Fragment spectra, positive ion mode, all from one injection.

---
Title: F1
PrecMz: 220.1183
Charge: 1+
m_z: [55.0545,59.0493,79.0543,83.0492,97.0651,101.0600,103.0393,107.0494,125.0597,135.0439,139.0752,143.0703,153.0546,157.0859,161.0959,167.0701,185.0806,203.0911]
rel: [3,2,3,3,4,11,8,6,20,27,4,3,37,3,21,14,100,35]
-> C9H18NO5+; most likely C9H14O5 as [M+NH4]+. No structure assigned. RT 182 s.
Peak formulas, by exact mass: 203.0911: C9H15O5+ loss of NH3; 185.0806: C9H13O4+ loss of H2O + NH3; 167.0701: C9H11O3+ loss of 2 H2O + NH3; 153.0546: C8H9O3+ loss of CH9NO2; 135.0439: C8H7O2+ loss of CH11NO3; 125.0597: C7H9O2+ loss of C2H9NO3; 107.0494: C7H7O+; 103.0393: C4H7O3+; 101.0600: C5H9O2+; 97.0651: C6H9O+

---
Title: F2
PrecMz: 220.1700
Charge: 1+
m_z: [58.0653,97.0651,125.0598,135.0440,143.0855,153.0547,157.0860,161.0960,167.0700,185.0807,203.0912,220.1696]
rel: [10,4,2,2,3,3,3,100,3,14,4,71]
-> The ion is C14H22NO+. RT 184 s.
Peak formulas, by exact mass: 220.1696: C14H22NO+ precursor; 161.0960: C11H13O+ loss of C3H9N; 58.0653: C3H8N+

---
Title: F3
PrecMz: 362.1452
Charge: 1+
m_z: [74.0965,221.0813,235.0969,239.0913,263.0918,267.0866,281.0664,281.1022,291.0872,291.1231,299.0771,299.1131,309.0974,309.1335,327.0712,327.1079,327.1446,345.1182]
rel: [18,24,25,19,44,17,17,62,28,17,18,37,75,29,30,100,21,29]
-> C15H24NO9+; most likely C15H20O9 as [M+NH4]+. No structure assigned. RT 185 s.
Peak formulas, by exact mass: 345.1182: C15H21O9+ loss of NH3; 327.1079: C15H19O8+ loss of H2O + NH3; 309.0974: C15H17O7+ loss of 2 H2O + NH3; 299.1131: C14H19O7+ loss of CH5NO2; 299.0771: C13H15O8+ loss of C2H9NO; 291.0872: C15H15O6+ loss of H9NO3; 281.1022: C14H17O6+ loss of CH7NO3; 281.0664: C13H13O7+ loss of C2H11NO2; 267.0866: C13H15O6+ loss of C2H9NO3; 263.0918: C14H15O5+ loss of CH9NO4; 239.0913: C12H15O5+; 235.0969: C13H15O4+; 221.0813: C12H13O4+

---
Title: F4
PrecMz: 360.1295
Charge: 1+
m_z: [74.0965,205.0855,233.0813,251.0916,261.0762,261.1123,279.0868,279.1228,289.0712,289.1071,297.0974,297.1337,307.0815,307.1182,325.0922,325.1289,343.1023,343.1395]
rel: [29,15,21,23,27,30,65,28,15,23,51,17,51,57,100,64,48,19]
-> The ion is C15H22NO9+. RT 188 s.
Peak formulas, by exact mass: 343.1023: C15H19O9+ loss of NH3; 325.0922: C15H17O8+ loss of H2O + NH3; 307.0815: C15H15O7+ loss of 2 H2O + NH3; 297.0974: C14H17O7+ loss of CH5NO2; 289.0712: C15H13O6+ loss of H9NO3; 279.0868: C14H15O6+ loss of CH7NO3; 261.0762: C14H13O5+ loss of CH9NO4; 251.0916: C13H15O5+; 233.0813: C13H13O4+; 205.0855: C12H13O3+

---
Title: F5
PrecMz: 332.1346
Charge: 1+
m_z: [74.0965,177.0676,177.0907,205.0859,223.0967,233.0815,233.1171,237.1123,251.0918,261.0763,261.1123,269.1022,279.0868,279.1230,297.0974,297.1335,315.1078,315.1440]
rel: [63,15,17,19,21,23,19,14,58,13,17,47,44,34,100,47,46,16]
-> The ion is C14H22NO8+. RT 188 s.
Peak formulas, by exact mass: 315.1078: C14H19O8+ loss of NH3; 297.0974: C14H17O7+ loss of H2O + NH3; 279.0868: C14H15O6+ loss of 2 H2O + NH3; 269.1022: C13H17O6+ loss of CH5NO2; 261.0763: C14H13O5+ loss of H9NO3; 251.0918: C13H15O5+ loss of CH7NO3; 237.1123: C13H17O4+ loss of CH5NO4; 233.0815: C13H13O4+ loss of CH9NO4; 223.0967: C12H15O4+; 205.0859: C12H13O3+; 177.0907: C11H13O2+

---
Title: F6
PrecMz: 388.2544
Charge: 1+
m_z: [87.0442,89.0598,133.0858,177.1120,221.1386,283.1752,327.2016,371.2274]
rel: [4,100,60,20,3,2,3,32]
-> Octaethylene glycol, OCCOCCOCCOCCOCCOCCOCCOCCO; C16H34O9, [M+NH4]+. No standard was run. RT 190 s.
Peak formulas, by exact mass: 371.2274: C16H35O9+ loss of NH3; 177.1120: C8H17O4+ (piece *CCOCCOCCOCCO); 133.0858: C6H13O3+ (piece *CCOCCOCCO); 89.0598: C4H9O2+ (piece *CCOCCO)
Possible structures for C16H34O9 [M+NH4]+ (probability): Octaethylene glycol, OCCOCCOCCOCCOCCOCCOCCOCCO: 0.92; something else: 0.08

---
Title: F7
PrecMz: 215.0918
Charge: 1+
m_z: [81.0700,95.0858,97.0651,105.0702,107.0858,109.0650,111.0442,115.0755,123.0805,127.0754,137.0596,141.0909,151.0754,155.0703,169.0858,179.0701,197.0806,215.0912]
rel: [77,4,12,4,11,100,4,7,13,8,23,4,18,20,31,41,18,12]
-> C10H15O5+; most likely C10H14O5 as [M+H]+. No structure assigned. RT 191 s.
Peak formulas, by exact mass: 215.0912: C10H15O5+ precursor; 197.0806: C10H13O4+ loss of H2O; 179.0701: C10H11O3+ loss of 2 H2O; 169.0858: C9H13O3+ loss of CH2O2; 155.0703: C8H11O3+ loss of C2H4O2; 151.0754: C9H11O2+ loss of CH2O2 + H2O; 137.0596: C8H9O2+ loss of C2H6O3; 127.0754: C7H11O2+ loss of C3H4O3; 115.0755: C6H11O2+; 109.0650: C7H9O+; 107.0858: C8H11+; 97.0651: C6H9O+; 95.0858: C7H11+; 81.0700: C6H9+

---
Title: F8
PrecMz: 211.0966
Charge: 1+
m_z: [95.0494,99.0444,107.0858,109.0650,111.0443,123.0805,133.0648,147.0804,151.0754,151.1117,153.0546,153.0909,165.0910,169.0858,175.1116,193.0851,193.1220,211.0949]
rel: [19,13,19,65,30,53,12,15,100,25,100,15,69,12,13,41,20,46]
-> The ion is C11H15O4+. RT 192 s.
Peak formulas, by exact mass: 211.0949: C11H15O4+ precursor; 193.0851: C11H13O3+ loss of H2O; 169.0858: C9H13O3+ loss of C2H2O; 165.0910: C10H13O2+ loss of CH2O2; 153.0909: C9H13O2+ loss of C2H2O2; 153.0546: C8H9O3+ loss of C3H6O; 151.0754: C9H11O2+ loss of C2H4O2; 147.0804: C10H11O+ loss of CH2O2 + H2O; 133.0648: C9H9O+ loss of C2H6O3; 111.0443: C6H7O2+; 109.0650: C7H9O+; 107.0858: C8H11+; 99.0444: C5H7O2+; 95.0494: C6H7O+

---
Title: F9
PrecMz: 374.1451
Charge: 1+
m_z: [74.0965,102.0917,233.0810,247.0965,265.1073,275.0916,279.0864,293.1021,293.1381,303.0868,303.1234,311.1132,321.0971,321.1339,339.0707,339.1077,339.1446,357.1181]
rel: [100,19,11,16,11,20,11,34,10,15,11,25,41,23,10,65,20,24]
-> The ion is C16H24NO9+. RT 192 s.
Peak formulas, by exact mass: 357.1181: C16H21O9+ loss of NH3; 339.1077: C16H19O8+ loss of H2O + NH3; 321.0971: C16H17O7+ loss of 2 H2O + NH3; 311.1132: C15H19O7+ loss of CH5NO2; 303.0868: C16H15O6+ loss of H9NO3; 293.1021: C15H17O6+ loss of CH7NO3; 279.0864: C14H15O6+ loss of C2H9NO3; 275.0916: C15H15O5+ loss of CH9NO4; 265.1073: C14H17O5+; 247.0965: C14H15O4+; 233.0810: C13H13O4+

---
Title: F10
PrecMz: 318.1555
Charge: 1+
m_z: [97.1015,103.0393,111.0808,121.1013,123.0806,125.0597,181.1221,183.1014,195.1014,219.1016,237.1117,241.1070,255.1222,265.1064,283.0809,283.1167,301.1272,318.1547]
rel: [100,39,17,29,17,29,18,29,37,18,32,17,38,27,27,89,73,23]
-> C14H24NO7+; most likely C14H20O7 as [M+NH4]+. No structure assigned. RT 194 s.
Peak formulas, by exact mass: 318.1547: C14H24NO7+ precursor; 301.1272: C14H21O7+ loss of NH3; 283.1167: C14H19O6+ loss of H2O + NH3; 265.1064: C14H17O5+ loss of 2 H2O + NH3; 255.1222: C13H19O5+ loss of CH5NO2; 241.1070: C12H17O5+ loss of C2H7NO2; 237.1117: C13H17O4+ loss of CH7NO3; 219.1016: C13H15O3+ loss of CH9NO4; 195.1014: C11H15O3+; 183.1014: C10H15O3+; 181.1221: C11H17O2+; 125.0597: C7H9O2+; 121.1013: C9H13+; 111.0808: C7H11O+; 103.0393: C4H7O3+; 97.1015: C7H13+

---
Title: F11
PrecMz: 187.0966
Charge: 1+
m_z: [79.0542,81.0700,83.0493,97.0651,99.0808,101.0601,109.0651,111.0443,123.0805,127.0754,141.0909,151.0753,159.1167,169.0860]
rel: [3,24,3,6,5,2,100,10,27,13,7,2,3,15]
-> The ion is C9H15O4+. RT 196 s.
Peak formulas, by exact mass: 169.0860: C9H13O3+ loss of H2O; 141.0909: C8H13O2+ loss of CH2O2; 127.0754: C7H11O2+ loss of C2H4O2; 111.0443: C6H7O2+ loss of C3H8O2; 109.0651: C7H9O+ loss of C2H6O3; 99.0808: C6H11O+ loss of C3H4O3; 97.0651: C6H9O+ loss of C3H6O3; 81.0700: C6H9+

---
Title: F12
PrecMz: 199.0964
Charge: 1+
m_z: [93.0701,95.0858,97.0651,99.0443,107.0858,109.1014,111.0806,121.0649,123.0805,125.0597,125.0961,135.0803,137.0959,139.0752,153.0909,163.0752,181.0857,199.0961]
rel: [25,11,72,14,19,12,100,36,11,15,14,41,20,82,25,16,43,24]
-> The ion is C10H15O4+. RT 196 s.
Peak formulas, by exact mass: 199.0961: C10H15O4+ precursor; 181.0857: C10H13O3+ loss of H2O; 163.0752: C10H11O2+ loss of 2 H2O; 153.0909: C9H13O2+ loss of CH2O2; 139.0752: C8H11O2+ loss of C2H4O2; 137.0959: C9H13O+ loss of CH2O3; 135.0803: C9H11O+ loss of CH2O2 + H2O; 125.0961: C8H13O+ loss of C2H2O3; 125.0597: C7H9O2+ loss of C3H6O2; 121.0649: C8H9O+ loss of C2H6O3; 111.0806: C7H11O+ loss of C3H4O3; 109.1014: C8H13+ loss of C2H2O4; 107.0858: C8H11+ loss of C2H4O4; 99.0443: C5H7O2+; 97.0651: C6H9O+; 95.0858: C7H11+; 93.0701: C7H9+

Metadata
Organism listed for the study: Cyanobacteria
Instrument: Q Exactive
Preparation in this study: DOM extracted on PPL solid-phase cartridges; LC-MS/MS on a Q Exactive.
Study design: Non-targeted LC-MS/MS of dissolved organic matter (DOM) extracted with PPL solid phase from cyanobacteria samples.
Material: dissolved organic matter PPL extract
Extract: PPL solid phase extraction
Project: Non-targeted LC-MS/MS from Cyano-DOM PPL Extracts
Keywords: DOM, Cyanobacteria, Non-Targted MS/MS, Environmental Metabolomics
